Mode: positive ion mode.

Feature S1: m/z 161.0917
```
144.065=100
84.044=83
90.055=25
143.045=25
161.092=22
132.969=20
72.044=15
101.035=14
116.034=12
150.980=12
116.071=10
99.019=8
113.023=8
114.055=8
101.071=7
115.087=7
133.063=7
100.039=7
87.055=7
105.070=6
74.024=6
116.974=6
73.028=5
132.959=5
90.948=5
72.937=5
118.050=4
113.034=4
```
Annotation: Likely formula C6H12N2O3 ([M+H]+, ion C6H13N2O3+). Confidence 0.87. RT = 118 s.
Fragment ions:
72.044: C3H6NO+ (loss of C3H7NO2)
73.028: C3H5O2+ (loss of C3H8N2O)
74.024: C2H4NO2+ (loss of C4H9NO)
84.044: C4H6NO+ (loss of C2H7NO2)
87.055: C3H7N2O+ (loss of C3H6O2)
90.055: C3H8NO2+ (loss of C3H5NO)
99.019: C3H3N2O2+ (loss of C3H10O)
100.039: C4H6NO2+ (loss of C2H7NO)
101.035: C3H5N2O2+ (loss of C3H8O)
101.071: C4H9N2O+ (loss of C2H4O2)
113.034: C4H5N2O2+ (loss of C2H8O)
114.055: C5H8NO2+ (loss of CH5NO)
115.087: C5H11N2O+ (loss of CH2O2)
116.034: C4H6NO3+ (loss of C2H7N)
116.071: C5H10NO2+ (loss of CH3NO)
118.050: C4H8NO3+ (loss of C2H5N)
144.065: C6H10NO3+ (loss of NH3)
161.092: precursor

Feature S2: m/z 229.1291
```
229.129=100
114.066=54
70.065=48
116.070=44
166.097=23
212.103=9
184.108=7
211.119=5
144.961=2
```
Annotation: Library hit: N(delta)-(5-Methyl-4-oxo-2-imidazolin-2-yl)ornithine; C9H16N4O3; [M+H]+; CC1N=C(NCCCC(N)C(=O)O)NC1=O. The isomer Cc1[nH]c(NCCCC(N)C(=O)O)nc1O fits about as well. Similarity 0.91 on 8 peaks. RT = 120 s.
Fragment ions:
70.065: C4H8N+
114.066: C4H8N3O+
116.070: C5H10NO2+
166.097: C8H12N3O+ (loss of CH5NO2)
184.108: C8H14N3O2+ (loss of CH3NO)
211.119: C9H15N4O2+ (loss of H2O)
212.103: C9H14N3O3+ (loss of NH3)
229.129: precursor

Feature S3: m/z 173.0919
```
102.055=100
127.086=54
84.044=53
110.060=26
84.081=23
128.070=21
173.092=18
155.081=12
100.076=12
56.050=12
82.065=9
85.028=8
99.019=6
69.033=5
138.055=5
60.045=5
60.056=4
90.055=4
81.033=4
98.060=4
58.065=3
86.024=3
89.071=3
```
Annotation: Ion formula C7H13N2O3+; adduct and structure open. Confidence 0.99. RT = 121 s.
Fragment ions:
56.050: C3H6N+
60.045: C2H6NO+
69.033: C4H5O+
82.065: C5H8N+ (loss of C2H5NO3)
84.044: C4H6NO+ (loss of C3H7NO2)
84.081: C5H10N+ (loss of C2H3NO3)
85.028: C4H5O2+ (loss of C3H8N2O)
99.019: C3H3N2O2+ (loss of C4H10O)
100.076: C5H10NO+ (loss of C2H3NO2)
102.055: C4H8NO2+ (loss of C3H5NO)
110.060: C6H8NO+ (loss of CH5NO2)
127.086: C6H11N2O+ (loss of CH2O2)
128.070: C6H10NO2+ (loss of CH3NO)
138.055: C7H8NO2+ (loss of H2O + NH3)
155.081: C7H11N2O2+ (loss of H2O)
173.092: precursor

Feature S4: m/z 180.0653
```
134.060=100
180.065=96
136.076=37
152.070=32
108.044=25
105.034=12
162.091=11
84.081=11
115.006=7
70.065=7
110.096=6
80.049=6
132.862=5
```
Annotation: Best ion formula, uncertain: C9H10NO3+. Another ion of the same compound would help confirm this. Confidence 0.80. RT = 129 s.
Fragment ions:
80.049: C5H6N+
105.034: C7H5O+ (loss of C2H5NO2)
108.044: C6H6NO+ (loss of C3H4O2)
134.060: C8H8NO+ (loss of CH2O2)
136.076: C8H10NO+ (loss of CO2)
152.070: C8H10NO2+ (loss of CO)
180.065: precursor

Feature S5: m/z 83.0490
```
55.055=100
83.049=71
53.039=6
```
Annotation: Ion formula C5H7O+; adduct and structure open. Confidence 1.00. RT = 134 s.
Fragment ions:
53.039: C4H5+ (loss of CH2O)
55.055: C4H7+ (loss of CO)
83.049: precursor

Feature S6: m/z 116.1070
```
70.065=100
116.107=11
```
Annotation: Ion formula C6H14NO+; adduct and structure open. Confidence 1.00. RT = 135 s.
Fragment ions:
70.065: C4H8N+ (loss of C2H6O)
116.107: precursor

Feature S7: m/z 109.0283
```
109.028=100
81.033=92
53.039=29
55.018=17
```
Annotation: Ion formula C6H5O2+; adduct and structure open. Confidence 1.00. RT = 136 s.
Fragment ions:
53.039: C4H5+ (loss of C2O2)
55.018: C3H3O+ (loss of C3H2O)
81.033: C5H5O+ (loss of CO)
109.028: precursor

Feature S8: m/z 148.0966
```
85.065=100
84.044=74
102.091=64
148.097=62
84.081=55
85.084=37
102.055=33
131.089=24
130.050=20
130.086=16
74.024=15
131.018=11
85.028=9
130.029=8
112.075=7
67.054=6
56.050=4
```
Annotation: Ion formula C6H14NO3+; adduct and structure open. Confidence 1.00. RT = 141 s.
Fragment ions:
67.054: C5H7+ (loss of CH7NO3)
74.024: C2H4NO2+ (loss of C4H10O)
84.044: C4H6NO+ (loss of C2H8O2)
84.081: C5H10N+ (loss of CH2O2 + H2O)
85.028: C4H5O2+ (loss of C2H9NO)
85.065: C5H9O+ (loss of CH5NO2)
102.055: C4H8NO2+ (loss of C2H6O)
102.091: C5H12NO+ (loss of CH2O2)
112.075: C6H10NO+ (loss of 2 H2O)
130.086: C6H12NO2+ (loss of H2O)
148.097: precursor

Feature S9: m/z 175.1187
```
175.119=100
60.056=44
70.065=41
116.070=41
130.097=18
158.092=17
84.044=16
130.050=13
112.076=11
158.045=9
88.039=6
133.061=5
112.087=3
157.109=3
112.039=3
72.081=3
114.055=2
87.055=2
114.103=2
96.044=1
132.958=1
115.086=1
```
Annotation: Tentative: Arginine (C6H14N4O2, [M+H]+), O=C(O)C(N)CCCNC(=N)N, or a close isomer. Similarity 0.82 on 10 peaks. RT = 142 s.
Fragment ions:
70.065: C4H8N+
72.081: C4H10N+
112.087: C5H10N3+ (loss of CH5NO2)
114.103: C5H12N3+ (loss of CH3NO2)
115.086: C5H11N2O+ (loss of CH4N2O)
116.070: C5H10NO2+ (loss of CH5N3)
130.097: C5H12N3O+ (loss of CH3NO)
157.109: C6H13N4O+ (loss of H2O)
158.092: C6H12N3O2+ (loss of NH3)
175.119: precursor

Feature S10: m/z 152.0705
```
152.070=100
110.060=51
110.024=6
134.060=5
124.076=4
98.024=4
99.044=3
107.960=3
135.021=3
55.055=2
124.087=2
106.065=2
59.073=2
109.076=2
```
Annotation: Ion formula C8H10NO2+; adduct and structure open. Confidence 1.00. RT = 145 s.
Fragment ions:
55.055: C4H7+ (loss of C4H3NO2)
98.024: C4H4NO2+ (loss of C4H6)
99.044: C5H7O2+ (loss of C3H3N)
106.065: C7H8N+ (loss of CH2O2)
110.024: C5H4NO2+ (loss of C3H6)
110.060: C6H8NO+ (loss of C2H2O)
124.076: C7H10NO+ (loss of CO)
134.060: C8H8NO+ (loss of H2O)
152.070: precursor

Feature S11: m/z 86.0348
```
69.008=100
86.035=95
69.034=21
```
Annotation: Likely formula C2H3N3O ([M+H]+, ion C2H4N3O+). Confidence 0.94. RT = 146 s.
Fragment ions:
69.008: C2HN2O+ (loss of NH3)
86.035: precursor
Ranked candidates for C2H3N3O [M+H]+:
N=c1cn[nH]o1, p=0.17
cyanourea, N#CNC(N)=O, p=0.03
not listed, p=0.80

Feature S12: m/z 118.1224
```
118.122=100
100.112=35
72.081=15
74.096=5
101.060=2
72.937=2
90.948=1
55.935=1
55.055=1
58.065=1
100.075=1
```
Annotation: Likely formula C6H15NO ([M+H]+, ion C6H16NO+). Confidence 0.94. RT = 146 s.
Fragment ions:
72.081: C4H10N+ (loss of C2H6O)
74.096: C4H12N+ (loss of C2H4O)
100.112: C6H14N+ (loss of H2O)
118.122: precursor
Ranked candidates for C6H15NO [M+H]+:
N,N-Diethylethanolamine, CCN(CC)CCO, p=0.36
3-(ethylamino)butan-2-ol, CCNC(C)C(C)O, p=0.07
not listed, p=0.57

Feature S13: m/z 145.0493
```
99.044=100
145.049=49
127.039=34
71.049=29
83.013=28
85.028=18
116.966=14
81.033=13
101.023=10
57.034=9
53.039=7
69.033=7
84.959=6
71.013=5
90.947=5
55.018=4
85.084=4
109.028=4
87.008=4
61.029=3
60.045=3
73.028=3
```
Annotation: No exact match. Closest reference: Monomethyl glutaric acid, COC(=O)CCCC(=O)O ([M+H-H2O]+ 129.0546), shifted by +15.9949 (+O). 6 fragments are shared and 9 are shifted. Ion formula C6H9O4+. Treat the relationship as a lead only. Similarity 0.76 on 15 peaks. RT = 149 s.
Fragment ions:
53.039: C4H5+ (loss of C2H4O4)
55.018: C3H3O+ (loss of C3H6O3)
57.034: C3H5O+ (loss of C3H4O3)
61.029: C2H5O2+ (loss of C4H4O2)
69.033: C4H5O+ (loss of C2H4O3)
71.013: C3H3O2+ (loss of C3H6O2)
71.049: C4H7O+ (loss of C2H2O3)
73.028: C3H5O2+ (loss of C3H4O2)
81.033: C5H5O+ (loss of CH2O2 + H2O)
85.028: C4H5O2+ (loss of C2H4O2)
99.044: C5H7O2+ (loss of CH2O2)
101.023: C4H5O3+ (loss of C2H4O)
127.039: C6H7O3+ (loss of H2O)
145.049: precursor

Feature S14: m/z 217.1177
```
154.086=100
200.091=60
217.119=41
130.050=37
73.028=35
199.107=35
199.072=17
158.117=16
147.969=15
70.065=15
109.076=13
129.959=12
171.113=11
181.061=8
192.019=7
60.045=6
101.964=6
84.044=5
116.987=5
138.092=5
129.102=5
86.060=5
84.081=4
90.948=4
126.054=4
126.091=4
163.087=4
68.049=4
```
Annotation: Likely formula C9H16N2O4 ([M+H]+, ion C9H17N2O4+). Confidence 0.92. RT = 151 s.
Fragment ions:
60.045: C2H6NO+
70.065: C4H8N+
73.028: C3H5O2+
84.044: C4H6NO+
84.081: C5H10N+
86.060: C4H8NO+
109.076: C6H9N2+
129.102: C6H13N2O+ (loss of C3H4O3)
130.050: C5H8NO3+ (loss of C4H9NO)
138.092: C8H12NO+ (loss of CH5NO3)
154.086: C8H12NO2+ (loss of CH5NO2)
158.117: C8H16NO2+ (loss of CHNO2)
171.113: C8H15N2O2+ (loss of CH2O2)
199.107: C9H15N2O3+ (loss of H2O)
200.091: C9H14NO4+ (loss of NH3)
217.119: precursor

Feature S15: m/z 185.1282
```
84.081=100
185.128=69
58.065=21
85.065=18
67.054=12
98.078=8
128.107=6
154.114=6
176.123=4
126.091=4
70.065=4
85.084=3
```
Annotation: Ion formula C9H17N2O2+; adduct and structure open. Confidence 1.00. RT = 152 s.
Fragment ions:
58.065: C3H8N+
67.054: C5H7+
84.081: C5H10N+
85.065: C5H9O+
126.091: C7H12NO+ (loss of C2H5NO)
128.107: C7H14NO+ (loss of C2H3NO)
185.128: precursor

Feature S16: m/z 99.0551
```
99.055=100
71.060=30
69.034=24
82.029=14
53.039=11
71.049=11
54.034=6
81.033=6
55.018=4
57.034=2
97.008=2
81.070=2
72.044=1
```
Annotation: Ion formula C4H7N2O+; adduct and structure open. Confidence 1.00. RT = 155 s.
Fragment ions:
54.034: C3H4N+ (loss of CH3NO)
55.018: C3H3O+ (loss of CH4N2)
57.034: C3H5O+ (loss of CH2N2)
71.060: C3H7N2+ (loss of CO)
72.044: C3H6NO+ (loss of HCN)
82.029: C4H4NO+ (loss of NH3)
99.055: precursor

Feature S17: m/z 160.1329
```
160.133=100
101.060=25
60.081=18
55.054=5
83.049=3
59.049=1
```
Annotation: Ion formula C8H18NO2+; adduct and structure open. Confidence 1.00. RT = 160 s.
Fragment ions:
55.054: C4H7+
60.081: C3H10N+
83.049: C5H7O+ (loss of C3H11NO)
101.060: C5H9O2+ (loss of C3H9N)
160.133: precursor

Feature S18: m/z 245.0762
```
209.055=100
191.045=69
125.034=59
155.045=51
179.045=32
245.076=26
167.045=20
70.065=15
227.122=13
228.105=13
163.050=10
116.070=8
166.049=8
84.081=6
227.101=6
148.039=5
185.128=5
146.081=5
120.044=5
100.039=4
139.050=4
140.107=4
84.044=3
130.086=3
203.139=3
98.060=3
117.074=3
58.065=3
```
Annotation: C9H12N2O6, [M+H]+: Pseudouridine or an isomer (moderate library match). Oc1ncc(C2OC(CO)C(O)C2O)c(O)n1. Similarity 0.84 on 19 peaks. RT = 162 s.
Fragment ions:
84.044: C4H6NO+
100.039: C4H6NO2+
120.044: C7H6NO+
125.034: C5H5N2O2+
139.050: C6H7N2O2+
148.039: C8H6NO2+ (loss of CH7NO4)
155.045: C6H7N2O3+ (loss of C3H6O3)
163.050: C8H7N2O2+ (loss of CH6O4)
166.049: C8H8NO3+ (loss of CH5NO3)
167.045: C7H7N2O3+ (loss of C2H6O3)
179.045: C8H7N2O3+ (loss of CH6O3)
191.045: C9H7N2O3+ (loss of 3 H2O)
209.055: C9H9N2O4+ (loss of 2 H2O)
245.076: precursor

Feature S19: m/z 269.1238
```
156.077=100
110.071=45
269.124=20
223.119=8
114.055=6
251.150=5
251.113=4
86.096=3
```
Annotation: Level 2: N-Acetyl-L-carnosine | C11H16N4O4 | [M+H]+ | CC(=O)NCCC(=O)NC(Cc1cnc[nH]1)C(=O)O. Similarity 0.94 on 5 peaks. RT = 163 s.
Fragment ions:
110.071: C5H8N3+ histidine immonium
114.055: C5H8NO2+ (*C(=O)CCNC(C)=O)
156.077: C6H10N3O2+ (*NC(Cc1cnc[nH]1)C(=O)O)
223.119: C10H15N4O2+ (loss of CH2O2)
251.113: C11H15N4O3+ (loss of H2O)
269.124: precursor

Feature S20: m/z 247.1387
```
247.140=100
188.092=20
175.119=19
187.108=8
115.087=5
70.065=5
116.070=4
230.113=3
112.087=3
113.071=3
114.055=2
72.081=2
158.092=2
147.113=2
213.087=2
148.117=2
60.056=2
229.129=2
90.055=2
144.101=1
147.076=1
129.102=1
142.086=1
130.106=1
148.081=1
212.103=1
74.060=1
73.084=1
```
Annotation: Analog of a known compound (CCC(=O)NC(CCCN=C(N)N)C(=O)O); mass difference +15.9949, +O. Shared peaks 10, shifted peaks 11. Formula C9H18N4O4, [M+H]+. Reads as an extra oxygen (hydroxylated or oxidized form). The formula is firmer than the structure. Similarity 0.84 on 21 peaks. RT = 165 s.
Fragment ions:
70.065: C4H8N+
72.081: C4H10N+
74.060: C3H8NO+
90.055: C3H8NO2+
112.087: C5H10N3+
113.071: C5H9N2O+
115.087: C5H11N2O+
116.070: C5H10NO2+
142.086: C7H12NO2+
144.101: C7H14NO2+
158.092: C6H12N3O2+ (loss of C3H7NO2)
175.119: C6H15N4O2+ (loss of C3H4O2)
187.108: C8H15N2O3+ (loss of CH4N2O)
188.092: C8H14NO4+ (loss of CH5N3)
212.103: C9H14N3O3+ (loss of H2O + NH3)
229.129: C9H17N4O3+ (loss of H2O)
230.113: C9H16N3O4+ (loss of NH3)
247.140: precursor

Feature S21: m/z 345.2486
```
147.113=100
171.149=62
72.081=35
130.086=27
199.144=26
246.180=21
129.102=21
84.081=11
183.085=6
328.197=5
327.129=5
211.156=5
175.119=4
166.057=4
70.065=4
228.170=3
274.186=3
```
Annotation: No confident match or formula. RT = 165 s

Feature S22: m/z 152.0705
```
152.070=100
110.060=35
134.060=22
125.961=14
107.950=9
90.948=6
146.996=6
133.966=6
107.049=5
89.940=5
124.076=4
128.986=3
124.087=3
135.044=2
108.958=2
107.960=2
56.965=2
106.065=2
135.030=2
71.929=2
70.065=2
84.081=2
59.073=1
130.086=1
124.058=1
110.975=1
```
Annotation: Likely formula C8H9NO2 ([M+H]+, ion C8H10NO2+). Confidence 0.95. RT = 167 s.
Fragment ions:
70.065: C4H8N+ (loss of C4H2O2)
106.065: C7H8N+ (loss of CH2O2)
107.049: C7H7O+ (loss of CH3NO)
110.060: C6H8NO+ (loss of C2H2O)
124.076: C7H10NO+ (loss of CO)
134.060: C8H8NO+ (loss of H2O)
135.044: C8H7O2+ (loss of NH3)
152.070: precursor
Ranked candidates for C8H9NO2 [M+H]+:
Acetaminophen, CC(=O)Nc1ccc(O)cc1, p=0.45
1-(5-amino-2-hydroxyphenyl)ethanone, CC(=O)c1cc(N)ccc1O, p=0.11
not listed, p=0.44

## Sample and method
Organism or sample type: Homo sapiens
Preparation in this study: UHPLC-MS/MS on Vanquish with Q-Exactive Orbitrap, positive polarity, data-dependent MS2 with different intensity/exclusion settings (IE0, IE1, IE2); pooled reference materials.
Sample: method: LC-MS/MS positive, data-dependent MS2 setting IE2; material: vaginal fluid
Data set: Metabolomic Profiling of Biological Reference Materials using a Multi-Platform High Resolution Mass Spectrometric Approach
